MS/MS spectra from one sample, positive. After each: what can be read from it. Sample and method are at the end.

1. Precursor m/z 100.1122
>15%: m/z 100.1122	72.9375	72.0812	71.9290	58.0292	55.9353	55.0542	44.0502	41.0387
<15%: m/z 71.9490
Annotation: Ion C6H14N+, likely [M+H]+ of C6H13N; structure open.
Structure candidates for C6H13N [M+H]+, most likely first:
- CC1CCCCN1: 0.23
- 4-Methylpiperidine, CC1CCNCC1: 0.06
- Hexamethyleneimine, C1CCCNCC1: 0.05
- Cyclohexylamine, NC1CCCCC1: 0.05
- other: 0.61

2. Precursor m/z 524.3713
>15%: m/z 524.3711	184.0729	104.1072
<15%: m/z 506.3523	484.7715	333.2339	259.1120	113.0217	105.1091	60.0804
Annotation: Level 3: LPC 18:0 | C26H54NO7P | [M+H]+.

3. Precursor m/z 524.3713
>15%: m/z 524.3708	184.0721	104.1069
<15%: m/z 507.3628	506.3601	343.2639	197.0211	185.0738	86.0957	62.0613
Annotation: Lipid: LPC 18:0 (C26H54NO7P, [M+H]+).

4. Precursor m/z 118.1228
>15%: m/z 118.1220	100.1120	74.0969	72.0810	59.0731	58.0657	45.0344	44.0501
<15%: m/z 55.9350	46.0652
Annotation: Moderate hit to N,N-Diethylethanolamine, CCN(CC)CCO; C6H15NO as [M+H]+. The formula is firmer than the structure. Compound class: Organic nitrogen compounds / Organonitrogen compounds.

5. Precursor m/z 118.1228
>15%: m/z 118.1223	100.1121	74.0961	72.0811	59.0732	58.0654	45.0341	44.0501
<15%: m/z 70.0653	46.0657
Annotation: Formula C6H15NO, ion [M+H]+. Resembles N,N-Diethylethanolamine (CCN(CC)CCO) but not peak for peak; possibly an isomer.

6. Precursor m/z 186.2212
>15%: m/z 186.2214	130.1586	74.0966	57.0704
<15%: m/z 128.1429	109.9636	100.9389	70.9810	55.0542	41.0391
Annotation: Composition C12H28N+; not identified further. Class: Organonitrogen compounds.

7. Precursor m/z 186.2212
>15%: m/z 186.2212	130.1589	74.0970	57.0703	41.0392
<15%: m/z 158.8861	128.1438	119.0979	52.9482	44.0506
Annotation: Composition C12H28N+; not identified further. Class: Organonitrogen compounds.

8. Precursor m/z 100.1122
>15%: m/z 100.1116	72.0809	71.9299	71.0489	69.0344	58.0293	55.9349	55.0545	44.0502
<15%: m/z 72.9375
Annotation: Ion C6H14N+, likely [M+H]+ of C6H13N; structure open.
Structure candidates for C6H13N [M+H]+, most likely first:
- CC1CCCCN1: 0.23
- 4-Methylpiperidine, CC1CCNCC1: 0.06
- Hexamethyleneimine, C1CCCNCC1: 0.05
- Cyclohexylamine, NC1CCCCC1: 0.05
- other: 0.61

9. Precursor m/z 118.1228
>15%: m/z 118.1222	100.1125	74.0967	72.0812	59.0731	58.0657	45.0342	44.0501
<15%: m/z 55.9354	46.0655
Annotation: C6H15NO, [M+H]+: N,N-Diethylethanolamine or an isomer (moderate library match). CCN(CC)CCO. Compound class: Organic nitrogen compounds > Organonitrogen compounds.

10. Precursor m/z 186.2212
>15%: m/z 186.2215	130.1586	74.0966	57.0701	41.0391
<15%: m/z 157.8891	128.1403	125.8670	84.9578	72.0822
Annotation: Composition C12H28N+; not identified further. Class: Organonitrogen compounds.

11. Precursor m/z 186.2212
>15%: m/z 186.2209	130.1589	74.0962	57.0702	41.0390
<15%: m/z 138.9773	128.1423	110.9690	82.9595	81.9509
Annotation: Composition C12H28N+; not identified further.

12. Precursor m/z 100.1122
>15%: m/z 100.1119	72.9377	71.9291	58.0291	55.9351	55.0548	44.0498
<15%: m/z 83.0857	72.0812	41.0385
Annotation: Ion C6H14N+, likely [M+H]+ of C6H13N; structure open.
Structure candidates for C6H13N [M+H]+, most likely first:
- CC1CCCCN1: 0.23
- 4-Methylpiperidine, CC1CCNCC1: 0.06
- Hexamethyleneimine, C1CCCNCC1: 0.05
- Cyclohexylamine, NC1CCCCC1: 0.05
- other: 0.61

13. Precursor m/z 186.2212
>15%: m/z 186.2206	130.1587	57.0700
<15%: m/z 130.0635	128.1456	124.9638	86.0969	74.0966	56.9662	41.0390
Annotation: Composition C12H28N+; not identified further. Class: Organonitrogen compounds.

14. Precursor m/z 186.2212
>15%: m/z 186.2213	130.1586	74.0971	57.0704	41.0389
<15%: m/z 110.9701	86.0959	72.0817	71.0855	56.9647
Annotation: Composition C12H28N+; not identified further. Class: Organonitrogen compounds.

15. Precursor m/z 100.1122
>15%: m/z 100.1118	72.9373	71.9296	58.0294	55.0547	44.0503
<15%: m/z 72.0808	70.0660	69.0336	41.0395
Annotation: Ion C6H14N+, likely [M+H]+ of C6H13N; structure open.
Structure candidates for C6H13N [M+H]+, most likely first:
- CC1CCCCN1: 0.13
- Cyclohexylamine, NC1CCCCC1: 0.06
- 2,5-dimethylpyrrolidine, CC1CCC(C)N1: 0.03
- other: 0.78

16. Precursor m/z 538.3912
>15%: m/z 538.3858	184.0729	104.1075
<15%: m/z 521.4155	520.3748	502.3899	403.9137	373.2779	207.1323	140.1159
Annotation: Unassigned.

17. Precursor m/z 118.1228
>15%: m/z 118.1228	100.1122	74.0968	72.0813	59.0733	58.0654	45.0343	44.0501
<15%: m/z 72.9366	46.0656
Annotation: Composition C6H16NO+; not identified further. Class: Organonitrogen compounds.

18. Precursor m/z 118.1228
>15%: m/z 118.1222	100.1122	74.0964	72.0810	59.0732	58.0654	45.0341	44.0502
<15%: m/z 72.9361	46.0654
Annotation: Level 3: C6H15NO | [M+H]+ | N,N-Diethylethanolamine or isomer | CCN(CC)CCO. Class: Organic nitrogen compounds / Organonitrogen compounds.

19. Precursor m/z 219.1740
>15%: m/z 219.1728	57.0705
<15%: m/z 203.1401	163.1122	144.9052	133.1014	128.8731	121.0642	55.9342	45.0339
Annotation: Composition C15H23O+; not identified further.
Structure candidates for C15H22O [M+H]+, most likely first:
- C=C1C=C(C(C)(C)C)C(=O)C(C(C)(C)C)=C1: 0.17
- 3,5-Di-tert-butylbenzaldehyde, CC(C)(C)c1cc(C=O)cc(C(C)(C)C)c1: 0.05
- other: 0.78

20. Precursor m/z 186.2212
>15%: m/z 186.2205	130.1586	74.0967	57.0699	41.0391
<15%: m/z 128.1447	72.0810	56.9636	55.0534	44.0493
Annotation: Composition C12H28N+; not identified further. Class: Organonitrogen compounds.

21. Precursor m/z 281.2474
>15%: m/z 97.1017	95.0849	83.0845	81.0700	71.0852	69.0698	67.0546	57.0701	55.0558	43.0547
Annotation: Level 4: C18H33O2+.

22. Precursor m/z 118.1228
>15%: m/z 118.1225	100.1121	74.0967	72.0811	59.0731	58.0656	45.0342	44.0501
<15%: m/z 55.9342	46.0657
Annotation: C6H15NO, [M+H]+: N,N-Diethylethanolamine or an isomer (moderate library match). CCN(CC)CCO.

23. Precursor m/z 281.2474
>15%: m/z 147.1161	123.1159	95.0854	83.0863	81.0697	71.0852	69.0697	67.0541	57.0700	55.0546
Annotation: Precursor ion composition C18H33O2+; no structure assigned.

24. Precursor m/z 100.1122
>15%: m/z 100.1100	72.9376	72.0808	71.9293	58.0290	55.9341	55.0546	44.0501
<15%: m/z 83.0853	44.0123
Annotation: Ion C6H14N+, likely [M+H]+ of C6H13N; structure open.
Structure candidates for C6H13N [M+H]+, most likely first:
- CC1CCCCN1: 0.23
- 4-Methylpiperidine, CC1CCNCC1: 0.06
- Hexamethyleneimine, C1CCCNCC1: 0.05
- Cyclohexylamine, NC1CCCCC1: 0.05
- other: 0.61

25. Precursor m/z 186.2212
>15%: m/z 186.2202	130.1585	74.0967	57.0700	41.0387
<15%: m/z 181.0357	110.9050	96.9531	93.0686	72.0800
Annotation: Composition C12H28N+; not identified further.

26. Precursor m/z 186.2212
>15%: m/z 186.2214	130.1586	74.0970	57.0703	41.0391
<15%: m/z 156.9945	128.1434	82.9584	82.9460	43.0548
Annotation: Composition C12H28N+; not identified further. Class: Organonitrogen compounds.

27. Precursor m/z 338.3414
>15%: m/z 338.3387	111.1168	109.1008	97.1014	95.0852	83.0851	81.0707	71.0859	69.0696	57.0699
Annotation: Composition C22H44NO+; not identified further.

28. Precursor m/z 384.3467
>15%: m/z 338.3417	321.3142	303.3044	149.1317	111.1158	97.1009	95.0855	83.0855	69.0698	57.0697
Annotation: Ion C23H46NO3+, likely [M+H]+ of C23H45NO3; structure open.
Structure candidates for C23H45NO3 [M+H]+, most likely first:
- 23-amino-23-oxotricosanoic acid, NC(=O)CCCCCCCCCCCCCCCCCCCCCC(=O)O: 0.14
- other: 0.86

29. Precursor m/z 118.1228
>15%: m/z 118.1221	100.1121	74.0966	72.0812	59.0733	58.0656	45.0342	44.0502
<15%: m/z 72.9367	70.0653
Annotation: Level 3: C6H15NO | [M+H]+ | N,N-Diethylethanolamine or isomer | CCN(CC)CCO. Class: Organic nitrogen compounds / Organonitrogen compounds.

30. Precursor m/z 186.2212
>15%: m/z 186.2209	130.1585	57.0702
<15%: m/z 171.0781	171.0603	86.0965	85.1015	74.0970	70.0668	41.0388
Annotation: Composition C12H28N+; not identified further. Class: Organonitrogen compounds.

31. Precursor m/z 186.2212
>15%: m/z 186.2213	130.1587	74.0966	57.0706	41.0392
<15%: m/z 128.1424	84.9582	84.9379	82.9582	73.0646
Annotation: Composition C12H28N+; not identified further. Class: Organonitrogen compounds.

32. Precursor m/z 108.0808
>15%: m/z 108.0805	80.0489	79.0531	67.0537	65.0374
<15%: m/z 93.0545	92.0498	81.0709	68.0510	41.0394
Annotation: Level 3: C7H9N | [M+H]+ | 2,6-Dimethylpyridine or isomer | Cc1cccc(C)n1 The spectrum does not separate it from 3,5-Dimethylpyridine (Cc1cncc(C)c1).

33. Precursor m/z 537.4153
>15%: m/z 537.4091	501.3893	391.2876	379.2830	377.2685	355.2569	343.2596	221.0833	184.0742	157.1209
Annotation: Unassigned.

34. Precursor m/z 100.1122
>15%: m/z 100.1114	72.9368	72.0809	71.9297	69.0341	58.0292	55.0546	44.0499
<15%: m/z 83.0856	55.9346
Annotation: Ion C6H14N+, likely [M+H]+ of C6H13N; structure open.
Structure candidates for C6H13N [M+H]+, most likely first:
- CC1CCCCN1: 0.13
- Cyclohexylamine, NC1CCCCC1: 0.06
- 2,5-dimethylpyrrolidine, CC1CCC(C)N1: 0.03
- other: 0.78

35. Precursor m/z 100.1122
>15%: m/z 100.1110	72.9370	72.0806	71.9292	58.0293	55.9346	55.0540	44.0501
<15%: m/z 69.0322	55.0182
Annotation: Ion C6H14N+, likely [M+H]+ of C6H13N; structure open.
Structure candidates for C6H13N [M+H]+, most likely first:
- CC1CCCCN1: 0.23
- 4-Methylpiperidine, CC1CCNCC1: 0.06
- Hexamethyleneimine, C1CCCNCC1: 0.05
- Cyclohexylamine, NC1CCCCC1: 0.05
- other: 0.61

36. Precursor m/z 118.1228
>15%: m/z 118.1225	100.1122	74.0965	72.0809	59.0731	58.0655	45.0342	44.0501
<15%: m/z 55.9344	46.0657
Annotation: Level 3: C6H15NO | [M+H]+ | N,N-Diethylethanolamine or isomer | CCN(CC)CCO. Class: Organic nitrogen compounds > Organonitrogen compounds.

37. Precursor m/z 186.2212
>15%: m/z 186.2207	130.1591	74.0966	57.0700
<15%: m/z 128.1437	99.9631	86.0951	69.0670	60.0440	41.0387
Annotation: Composition C12H28N+; not identified further.

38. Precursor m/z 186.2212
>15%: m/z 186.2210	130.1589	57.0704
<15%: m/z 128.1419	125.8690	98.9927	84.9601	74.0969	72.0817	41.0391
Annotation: Composition C12H28N+; not identified further. Class: Organonitrogen compounds.

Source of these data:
Sample origin: Homo sapiens
Acquired on: 6545 Q-TOF LC/MS
Study: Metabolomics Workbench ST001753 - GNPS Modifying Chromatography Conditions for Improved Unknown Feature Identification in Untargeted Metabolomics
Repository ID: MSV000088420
